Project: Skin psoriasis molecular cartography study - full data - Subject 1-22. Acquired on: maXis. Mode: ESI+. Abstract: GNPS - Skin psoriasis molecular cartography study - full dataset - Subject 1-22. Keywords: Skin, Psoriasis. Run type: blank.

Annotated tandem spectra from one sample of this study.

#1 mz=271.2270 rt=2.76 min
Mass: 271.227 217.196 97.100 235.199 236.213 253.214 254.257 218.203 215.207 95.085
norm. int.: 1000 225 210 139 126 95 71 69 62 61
annotation: [C16H31O3+ (precursor)] [C16H25+ loss of 3 H2O] [C7H13+ loss of C9H18O3] - - [C16H29O2+ loss of H2O] - [C16H26+•] - [C7H11+ loss of C9H20O3]
Call: The ion is C16H31O3+. (p = 0.94)

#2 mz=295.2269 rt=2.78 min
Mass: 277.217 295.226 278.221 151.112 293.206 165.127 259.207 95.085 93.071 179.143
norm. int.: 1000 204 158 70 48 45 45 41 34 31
annotation: [C18H29O2+ loss of H2O] [C18H31O3+ (precursor)] - [C10H15O+ loss of C8H16O2] - [C11H17O+ loss of C7H14O2] [C18H27O+ loss of 2 H2O] [C7H11+] - -
Call: C18H31O3+; most likely C18H30O3 as [M+H]+. No structure assigned. (p = 0.82)

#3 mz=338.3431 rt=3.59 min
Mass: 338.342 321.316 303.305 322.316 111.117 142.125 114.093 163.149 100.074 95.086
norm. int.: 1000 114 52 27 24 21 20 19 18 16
annotation: [C22H44NO+ (precursor)] [C22H41O+ loss of NH3] [C22H39+ loss of H2O + NH3] - [C8H15+] - - [C12H19+ loss of C10H25NO] [C5H10NO+] [C7H11+]
Call: [M+H]+ of FA 22:1 amide, C22H43NO. (p = 0.93)

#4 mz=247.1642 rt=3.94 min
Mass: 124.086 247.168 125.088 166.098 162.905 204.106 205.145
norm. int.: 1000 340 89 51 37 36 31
annotation: [C6H10N3+ loss of C6H9N3] [C12H19N6+ (precursor)] - - - - -
Call: The ion is C12H19N6+. (p = 0.92)

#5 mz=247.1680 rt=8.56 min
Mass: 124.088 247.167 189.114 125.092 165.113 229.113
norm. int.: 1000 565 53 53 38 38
annotation: [C6H10N3+ loss of C6H9N3] [C12H19N6+ (precursor)] [C10H13N4+ loss of C2H6N2] - - -
Call: The ion is C12H19N6+. (p = 0.92)
